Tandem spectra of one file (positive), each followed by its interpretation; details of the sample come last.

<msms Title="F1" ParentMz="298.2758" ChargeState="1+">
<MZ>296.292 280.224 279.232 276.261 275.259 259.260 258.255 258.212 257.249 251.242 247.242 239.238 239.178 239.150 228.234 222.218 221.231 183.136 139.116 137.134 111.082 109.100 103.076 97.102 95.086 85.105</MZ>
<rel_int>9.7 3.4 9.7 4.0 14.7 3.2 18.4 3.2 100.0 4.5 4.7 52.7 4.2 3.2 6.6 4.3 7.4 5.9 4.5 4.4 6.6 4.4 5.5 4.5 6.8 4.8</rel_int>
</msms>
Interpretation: Ion formula C18H36NO2+; adduct and structure open. Estimated probability 0.95. Retention time: 458 s.
Peaks:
  95.086 C7H11+
  97.102 C7H13+
  103.076 C5H11O2+ (C13H25N lost)
  109.100 C8H13+ (C10H23NO2 lost)
  111.082 C7H11O+ (C11H25NO lost)
  137.134 C10H17+ (C8H19NO2 lost)
  228.234 C14H30NO+ (C4H6O lost)
  239.238 C16H31O+ (C2H5NO lost)
  257.249 C16H33O2+ (C2H3N lost)

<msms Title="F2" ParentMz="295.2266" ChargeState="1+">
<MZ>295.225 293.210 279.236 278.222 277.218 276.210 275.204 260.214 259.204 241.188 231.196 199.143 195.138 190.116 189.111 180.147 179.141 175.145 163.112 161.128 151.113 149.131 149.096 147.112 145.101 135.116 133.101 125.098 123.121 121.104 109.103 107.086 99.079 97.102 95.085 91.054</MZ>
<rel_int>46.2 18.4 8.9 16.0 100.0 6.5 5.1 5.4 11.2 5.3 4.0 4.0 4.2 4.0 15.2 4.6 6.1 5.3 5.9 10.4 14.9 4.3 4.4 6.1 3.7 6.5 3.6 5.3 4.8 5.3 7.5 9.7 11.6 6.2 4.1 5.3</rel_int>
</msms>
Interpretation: Ion formula C18H31O3+; adduct and structure open. Estimated probability 1.00. Retention time: 358 s.
Peaks:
  91.054 C7H7+
  95.085 C7H11+
  97.102 C7H13+ (C11H18O3 lost)
  99.079 C6H11O+ (C12H20O2 lost)
  107.086 C8H11+ (C10H20O3 lost)
  109.103 C8H13+ (C10H18O3 lost)
  125.098 C8H13O+ (C10H18O2 lost)
  135.116 C10H15+ (C8H16O3 lost)
  149.096 C10H13O+ (C8H18O2 lost)
  149.131 C11H17+ (C7H14O3 lost)
  151.113 C10H15O+ (C8H16O2 lost)
  163.112 C11H15O+ (C7H16O2 lost)
  179.141 C12H19O+ (C6H12O2 lost)
  195.138 C12H19O2+ (C6H12O lost)
  259.204 C18H27O+ (2 H2O lost)
  277.218 C18H29O2+ (H2O lost)
  295.225 C18H31O3+ (precursor)

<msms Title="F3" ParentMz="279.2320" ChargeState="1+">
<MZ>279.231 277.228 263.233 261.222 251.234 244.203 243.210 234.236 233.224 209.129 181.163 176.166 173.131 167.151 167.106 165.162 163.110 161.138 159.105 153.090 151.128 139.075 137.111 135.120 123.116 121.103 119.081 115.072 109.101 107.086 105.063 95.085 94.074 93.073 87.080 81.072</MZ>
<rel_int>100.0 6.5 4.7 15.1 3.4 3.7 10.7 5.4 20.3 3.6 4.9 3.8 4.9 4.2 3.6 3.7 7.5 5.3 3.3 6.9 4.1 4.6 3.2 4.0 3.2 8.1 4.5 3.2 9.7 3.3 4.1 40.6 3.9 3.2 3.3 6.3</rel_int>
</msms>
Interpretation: Ion formula C18H31O2+; adduct and structure open. Estimated probability 1.00. Retention time: 389 s.
Peaks:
  87.080 C5H11O+ (C13H20O lost)
  95.085 C7H11+ (C11H20O2 lost)
  107.086 C8H11+ (C10H20O2 lost)
  109.101 C8H13+ (C10H18O2 lost)
  123.116 C9H15+ (C9H16O2 lost)
  139.075 C8H11O2+ (C10H20 lost)
  153.090 C9H13O2+ (C9H18 lost)
  163.110 C11H15O+ (C7H16O lost)
  165.162 C12H21+ (C6H10O2 lost)
  167.106 C10H15O2+ (C8H16 lost)
  233.224 C17H29+ (CH2O2 lost)
  243.210 C18H27+ (2 H2O lost)
  261.222 C18H29O+ (H2O lost)

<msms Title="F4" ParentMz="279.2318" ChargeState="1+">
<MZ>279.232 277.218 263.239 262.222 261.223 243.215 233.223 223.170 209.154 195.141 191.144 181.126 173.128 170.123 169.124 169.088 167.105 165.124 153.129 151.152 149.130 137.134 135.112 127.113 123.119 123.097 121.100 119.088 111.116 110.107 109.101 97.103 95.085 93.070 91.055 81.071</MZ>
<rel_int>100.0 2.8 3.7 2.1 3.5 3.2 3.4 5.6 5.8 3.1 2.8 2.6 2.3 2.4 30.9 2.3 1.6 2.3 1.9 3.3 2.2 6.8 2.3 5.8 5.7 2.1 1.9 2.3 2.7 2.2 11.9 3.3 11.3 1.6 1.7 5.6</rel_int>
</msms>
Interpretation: Ion formula C18H31O2+; adduct and structure open. Estimated probability 1.00. Retention time: 393 s.
Peaks:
  81.071 C6H9+ (C12H22O2 lost)
  91.055 C7H7+ (C11H24O2 lost)
  93.070 C7H9+ (C11H22O2 lost)
  95.085 C7H11+ (C11H20O2 lost)
  97.103 C7H13+ (C11H18O2 lost)
  109.101 C8H13+ (C10H18O2 lost)
  111.116 C8H15+ (C10H16O2 lost)
  121.100 C9H13+ (C9H18O2 lost)
  123.119 C9H15+ (C9H16O2 lost)
  127.113 C8H15O+ (C10H16O lost)
  137.134 C10H17+ (C8H14O2 lost)
  153.129 C10H17O+ (C8H14O lost)
  169.124 C10H17O2+ (C8H14 lost)
  191.144 C13H19O+ (C5H12O lost)
  209.154 C13H21O2+ (C5H10 lost)
  223.170 C14H23O2+ (C4H8 lost)
  261.223 C18H29O+ (H2O lost)
  279.232 C18H31O2+ (precursor)

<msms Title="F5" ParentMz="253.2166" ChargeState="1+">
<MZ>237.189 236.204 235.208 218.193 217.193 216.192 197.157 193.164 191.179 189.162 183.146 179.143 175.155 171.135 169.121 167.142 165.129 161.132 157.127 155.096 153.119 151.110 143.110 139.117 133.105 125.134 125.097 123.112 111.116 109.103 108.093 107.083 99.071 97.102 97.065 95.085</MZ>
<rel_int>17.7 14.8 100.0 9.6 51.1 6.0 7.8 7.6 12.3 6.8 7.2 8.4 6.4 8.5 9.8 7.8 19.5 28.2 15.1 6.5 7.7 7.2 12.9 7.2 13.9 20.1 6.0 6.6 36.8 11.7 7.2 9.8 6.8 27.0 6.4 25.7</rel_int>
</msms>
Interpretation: Ion formula C16H29O2+; adduct and structure open. Estimated probability 0.99. Retention time: 330 s.
Peaks:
  95.085 C7H11+ (C9H18O2 lost)
  97.065 C6H9O+ (C10H20O lost)
  97.102 C7H13+ (C9H16O2 lost)
  111.116 C8H15+ (C8H14O2 lost)
  125.097 C8H13O+ (C8H16O lost)
  125.134 C9H17+ (C7H12O2 lost)
  165.129 C11H17O+ (C5H12O lost)
  167.142 C11H19O+ (C5H10O lost)
  169.121 C10H17O2+ (C6H12 lost)
  179.143 C12H19O+ (C4H10O lost)
  189.162 C14H21+ (C2H8O2 lost)
  191.179 C14H23+ (C2H6O2 lost)
  217.193 C16H25+ (2 H2O lost)
  235.208 C16H27O+ (H2O lost)

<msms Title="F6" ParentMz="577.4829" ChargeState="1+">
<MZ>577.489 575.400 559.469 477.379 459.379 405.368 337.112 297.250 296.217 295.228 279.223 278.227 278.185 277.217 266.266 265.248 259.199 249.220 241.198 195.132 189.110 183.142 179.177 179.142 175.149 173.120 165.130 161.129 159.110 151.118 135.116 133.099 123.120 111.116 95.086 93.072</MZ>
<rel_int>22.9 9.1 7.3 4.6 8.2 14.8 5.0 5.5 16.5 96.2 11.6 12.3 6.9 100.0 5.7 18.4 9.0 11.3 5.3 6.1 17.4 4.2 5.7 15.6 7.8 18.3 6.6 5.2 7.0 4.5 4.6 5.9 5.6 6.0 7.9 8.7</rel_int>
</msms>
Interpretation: Ion formula C36H65O5+; adduct and structure open. Estimated probability 0.98. Retention time: 503 s.
Peaks:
  95.086 C7H11+
  111.116 C8H15+
  135.116 C10H15+
  175.149 C13H19+
  179.142 C12H19O+
  189.110 C9H17O4+
  241.198 C18H25+
  249.220 C17H29O+
  277.217 C18H29O2+
  295.228 C18H31O3+
  459.379 C30H51O3+ (C6H14O2 lost)
  559.469 C36H63O4+ (H2O lost)
  577.489 C36H65O5+ (precursor)

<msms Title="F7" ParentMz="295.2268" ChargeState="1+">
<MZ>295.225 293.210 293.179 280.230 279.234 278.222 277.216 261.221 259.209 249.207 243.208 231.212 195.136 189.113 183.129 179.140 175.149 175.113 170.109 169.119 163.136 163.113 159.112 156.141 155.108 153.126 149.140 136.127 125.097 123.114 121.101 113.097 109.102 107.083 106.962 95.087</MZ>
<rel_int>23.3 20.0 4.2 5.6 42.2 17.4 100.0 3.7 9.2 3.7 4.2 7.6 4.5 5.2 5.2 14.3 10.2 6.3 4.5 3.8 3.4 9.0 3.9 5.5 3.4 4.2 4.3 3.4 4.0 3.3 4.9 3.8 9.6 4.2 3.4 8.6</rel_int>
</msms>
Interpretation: Ion formula C18H31O3+; adduct and structure open. Estimated probability 0.99. Retention time: 354 s.
Peaks:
  95.087 C7H11+
  109.102 C8H13+ (C10H18O3 lost)
  121.101 C9H13+ (C9H18O3 lost)
  125.097 C8H13O+ (C10H18O2 lost)
  163.113 C11H15O+ (C7H16O2 lost)
  175.149 C13H19+ (C5H12O3 lost)
  231.212 C17H27+ (CH2O2 + H2O lost)
  277.216 C18H29O2+ (H2O lost)
  295.225 C18H31O3+ (precursor)

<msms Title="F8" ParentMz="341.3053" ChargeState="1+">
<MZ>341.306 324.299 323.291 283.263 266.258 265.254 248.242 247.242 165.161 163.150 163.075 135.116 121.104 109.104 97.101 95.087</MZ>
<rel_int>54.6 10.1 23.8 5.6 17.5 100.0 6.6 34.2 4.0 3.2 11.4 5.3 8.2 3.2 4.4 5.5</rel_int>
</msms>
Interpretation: Ion formula C21H41O3+; adduct and structure open. Estimated probability 1.00. Retention time: 479 s.
Peaks:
  95.087 C7H11+
  97.101 C7H13+
  135.116 C10H15+
  247.242 C18H31+ (C3H10O3 lost)
  265.254 C18H33O+ (C3H8O2 lost)
  283.263 C18H35O2+ (C3H6O lost)
  323.291 C21H39O2+ (H2O lost)
  341.306 C21H41O3+ (precursor)

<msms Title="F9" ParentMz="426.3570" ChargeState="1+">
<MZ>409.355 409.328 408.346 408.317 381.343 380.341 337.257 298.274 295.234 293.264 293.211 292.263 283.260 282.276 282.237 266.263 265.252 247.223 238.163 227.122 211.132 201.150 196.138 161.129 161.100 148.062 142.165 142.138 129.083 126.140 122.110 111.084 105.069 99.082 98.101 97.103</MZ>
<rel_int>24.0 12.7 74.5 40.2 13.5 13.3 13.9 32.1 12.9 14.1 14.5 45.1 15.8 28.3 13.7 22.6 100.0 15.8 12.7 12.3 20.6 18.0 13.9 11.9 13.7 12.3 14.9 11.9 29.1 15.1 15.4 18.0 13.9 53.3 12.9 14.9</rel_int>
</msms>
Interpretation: Ion formula probably C25H48NO4+. Estimated probability 0.79. Retention time: 458 s.
Peaks:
  97.103 C7H13+
  99.082 C6H11O+
  105.069 C8H9+
  201.150 C11H21O3+
  211.132 C12H19O3+
  265.252 C18H33O+ (C7H15NO3 lost)
  283.260 C18H35O2+ (C7H13NO2 lost)
  292.263 C19H34NO+ (C6H14O3 lost)
  298.274 C18H36NO2+ (C7H12O2 lost)
  408.346 C25H46NO3+ (H2O lost)
  409.328 C25H45O4+ (NH3 lost)

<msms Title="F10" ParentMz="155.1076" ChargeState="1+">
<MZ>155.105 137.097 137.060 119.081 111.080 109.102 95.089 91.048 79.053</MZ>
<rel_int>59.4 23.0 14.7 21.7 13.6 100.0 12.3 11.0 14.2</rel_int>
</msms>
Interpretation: C9H15O2+; most likely C9H14O2 as [M+H]+. No structure assigned. Estimated probability 0.92. Retention time: 382 s.
Peaks:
  79.053 C6H7+ (C3H8O2 lost)
  109.102 C8H13+ (CH2O2 lost)
  111.080 C7H11O+ (C2H4O lost)
  137.097 C9H13O+ (H2O lost)
  155.105 C9H15O2+ (precursor)

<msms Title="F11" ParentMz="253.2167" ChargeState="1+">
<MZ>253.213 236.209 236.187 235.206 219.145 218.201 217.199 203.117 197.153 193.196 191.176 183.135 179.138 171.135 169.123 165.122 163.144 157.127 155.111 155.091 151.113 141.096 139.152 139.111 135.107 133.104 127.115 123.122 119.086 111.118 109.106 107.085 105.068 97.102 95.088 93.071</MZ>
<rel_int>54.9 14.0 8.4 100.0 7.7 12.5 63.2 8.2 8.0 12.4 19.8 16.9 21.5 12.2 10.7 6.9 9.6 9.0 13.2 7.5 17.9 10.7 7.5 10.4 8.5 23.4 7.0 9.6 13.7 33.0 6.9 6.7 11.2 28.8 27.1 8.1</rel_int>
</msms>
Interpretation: Ion formula C16H29O2+; adduct and structure open. Estimated probability 0.99. Retention time: 338 s.
Peaks:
  93.071 C7H9+ (C9H20O2 lost)
  97.102 C7H13+ (C9H16O2 lost)
  105.068 C8H9+ (C8H20O2 lost)
  107.085 C8H11+ (C8H18O2 lost)
  111.118 C8H15+ (C8H14O2 lost)
  119.086 C9H11+ (C7H18O2 lost)
  139.111 C9H15O+ (C7H14O lost)
  151.113 C10H15O+ (C6H14O lost)
  169.123 C10H17O2+ (C6H12 lost)
  193.196 C14H25+ (C2H4O2 lost)
  197.153 C12H21O2+ (C4H8 lost)
  235.206 C16H27O+ (H2O lost)

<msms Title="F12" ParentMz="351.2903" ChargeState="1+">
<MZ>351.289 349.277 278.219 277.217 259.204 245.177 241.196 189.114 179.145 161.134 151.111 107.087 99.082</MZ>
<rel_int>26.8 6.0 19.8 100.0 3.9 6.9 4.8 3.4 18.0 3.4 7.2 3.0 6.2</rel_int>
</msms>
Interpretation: Ion formula C22H39O3+; adduct and structure open. Estimated probability 0.98. Retention time: 467 s.
Peaks:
  99.082 C6H11O+
  151.111 C10H15O+
  179.145 C12H19O+ (C10H20O2 lost)
  277.217 C18H29O2+ (C4H10O lost)
  351.289 C22H39O3+ (precursor)

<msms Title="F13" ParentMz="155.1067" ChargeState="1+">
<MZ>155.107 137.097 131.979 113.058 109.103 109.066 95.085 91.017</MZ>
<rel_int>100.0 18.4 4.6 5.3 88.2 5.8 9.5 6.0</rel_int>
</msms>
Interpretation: Ion formula C9H15O2+; adduct and structure open. Estimated probability 1.00. Retention time: 344 s.
Peaks:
  95.085 C7H11+ (C2H4O2 lost)
  109.066 C7H9O+ (C2H6O lost)
  109.103 C8H13+ (CH2O2 lost)
  113.058 C6H9O2+ (C3H6 lost)
  137.097 C9H13O+ (H2O lost)
  155.107 C9H15O2+ (precursor)

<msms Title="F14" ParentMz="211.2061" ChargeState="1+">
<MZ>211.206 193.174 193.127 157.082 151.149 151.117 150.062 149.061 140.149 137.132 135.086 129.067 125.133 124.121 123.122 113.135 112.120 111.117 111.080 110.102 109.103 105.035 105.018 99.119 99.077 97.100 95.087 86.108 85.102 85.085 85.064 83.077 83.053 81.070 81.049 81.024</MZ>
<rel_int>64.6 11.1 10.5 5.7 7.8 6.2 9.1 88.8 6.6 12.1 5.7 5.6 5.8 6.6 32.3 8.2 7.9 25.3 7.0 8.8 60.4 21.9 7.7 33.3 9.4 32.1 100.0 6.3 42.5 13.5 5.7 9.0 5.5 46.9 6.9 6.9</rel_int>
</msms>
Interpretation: Ion formula C14H27O+; adduct and structure open. Estimated probability 0.99. Retention time: 418 s.
Chance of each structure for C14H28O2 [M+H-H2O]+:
  Myristic acid, CCCCCCCCCCCCCC(=O)O (0.30)
  1-hydroxytetradecan-4-one, CCCCCCCCCCC(=O)CCCO (0.04)
  other (0.66)
Peaks:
  81.070 C6H9+ (C8H18O lost)
  85.064 C5H9O+ (C9H18 lost)
  85.102 C6H13+ (C8H14O lost)
  95.087 C7H11+ (C7H16O lost)
  97.100 C7H13+ (C7H14O lost)
  99.119 C7H15+ (C7H12O lost)
  109.103 C8H13+ (C6H14O lost)
  111.080 C7H11O+ (C7H16 lost)
  111.117 C8H15+ (C6H12O lost)
  125.133 C9H17+ (C5H10O lost)
  137.132 C10H17+ (C4H10O lost)
  151.149 C11H19+ (C3H8O lost)
  211.206 C14H27O+ (precursor)

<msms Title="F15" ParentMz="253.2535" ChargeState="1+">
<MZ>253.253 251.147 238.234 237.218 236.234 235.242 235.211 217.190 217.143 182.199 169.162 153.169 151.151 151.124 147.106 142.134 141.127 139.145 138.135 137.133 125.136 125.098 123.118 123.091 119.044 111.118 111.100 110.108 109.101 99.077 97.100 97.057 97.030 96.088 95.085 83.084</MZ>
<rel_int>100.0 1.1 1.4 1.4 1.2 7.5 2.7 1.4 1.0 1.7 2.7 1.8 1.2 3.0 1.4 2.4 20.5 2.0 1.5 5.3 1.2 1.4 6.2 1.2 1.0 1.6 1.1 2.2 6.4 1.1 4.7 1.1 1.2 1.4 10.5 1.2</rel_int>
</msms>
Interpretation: Ion formula C17H33O+; adduct and structure open. Estimated probability 1.00. Retention time: 400 s.
Peaks:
  83.084 C6H11+ (C11H22O lost)
  95.085 C7H11+ (C10H22O lost)
  97.100 C7H13+ (C10H20O lost)
  109.101 C8H13+ (C9H20O lost)
  111.118 C8H15+ (C9H18O lost)
  123.118 C9H15+ (C8H18O lost)
  137.133 C10H17+ (C7H16O lost)
  141.127 C9H17O+ (C8H16 lost)
  235.242 C17H31+ (H2O lost)
  253.253 C17H33O+ (precursor)

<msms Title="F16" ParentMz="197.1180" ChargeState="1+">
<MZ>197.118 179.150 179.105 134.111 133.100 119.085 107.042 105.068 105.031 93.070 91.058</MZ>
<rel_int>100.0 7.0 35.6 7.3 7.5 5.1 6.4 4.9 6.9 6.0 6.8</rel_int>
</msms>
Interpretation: C11H17O3+; most likely C11H16O3 as [M+H]+. No structure assigned. Estimated probability 0.95. Retention time: 324 s.
Chance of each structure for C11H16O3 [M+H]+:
  Loliolide, CC1(C)CC(O)CC2(C)OC(=O)C=C12 (0.45)
  CC1=CC(=O)C2(C)CC(O)CC2(C)O1 (0.04)
  other (0.51)
Peaks:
  93.070 C7H9+ (C4H8O3 lost)
  105.068 C8H9+ (C3H8O3 lost)
  119.085 C9H11+ (C2H6O3 lost)
  133.100 C10H13+ (CH2O2 + H2O lost)
  179.105 C11H15O2+ (H2O lost)
  197.118 C11H17O3+ (precursor)

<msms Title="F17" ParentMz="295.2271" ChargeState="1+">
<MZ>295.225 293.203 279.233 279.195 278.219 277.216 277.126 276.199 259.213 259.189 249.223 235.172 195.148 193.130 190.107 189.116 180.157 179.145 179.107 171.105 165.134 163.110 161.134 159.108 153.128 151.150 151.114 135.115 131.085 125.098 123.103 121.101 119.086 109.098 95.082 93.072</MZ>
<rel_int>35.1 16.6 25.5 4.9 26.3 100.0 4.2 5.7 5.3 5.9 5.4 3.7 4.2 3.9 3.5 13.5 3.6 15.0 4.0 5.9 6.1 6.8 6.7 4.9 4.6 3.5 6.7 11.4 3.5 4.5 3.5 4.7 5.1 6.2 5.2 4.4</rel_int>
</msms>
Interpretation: Ion formula C18H31O3+; adduct and structure open. Estimated probability 0.99. Retention time: 355 s.
Peaks:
  119.086 C9H11+ (C9H20O3 lost)
  121.101 C9H13+ (C9H18O3 lost)
  135.115 C10H15+ (C8H16O3 lost)
  153.128 C10H17O+ (C8H14O2 lost)
  161.134 C12H17+ (C6H14O3 lost)
  163.110 C11H15O+ (C7H16O2 lost)
  179.107 C11H15O2+ (C7H16O lost)
  249.223 C17H29O+ (CH2O2 lost)
  277.216 C18H29O2+ (H2O lost)
  279.195 C17H27O3+ (CH4 lost)
  295.225 C18H31O3+ (precursor)

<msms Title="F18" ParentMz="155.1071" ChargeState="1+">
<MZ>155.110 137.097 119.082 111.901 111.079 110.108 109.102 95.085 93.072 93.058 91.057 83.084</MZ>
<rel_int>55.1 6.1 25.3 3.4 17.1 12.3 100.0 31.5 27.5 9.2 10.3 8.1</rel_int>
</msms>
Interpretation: C9H14O2, [M+H]+: Godecke or an isomer (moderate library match). O=C1CC2(CCCCC2)CO1. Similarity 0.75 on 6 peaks. Retention time: 379 s.
Peaks:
  95.085 C7H11+ (C2H4O2 lost)
  109.102 C8H13+ (CH2O2 lost)
  137.097 C9H13O+ (H2O lost)

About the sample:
Organism: Homo sapiens
MS platform: maXis
Sample: clinical group: deceased; treatment: decomposition of donor body outdoors; extract: 80% methanol; method: reverse phase C18, positive ESI, maXis II; material: skin swab
Project: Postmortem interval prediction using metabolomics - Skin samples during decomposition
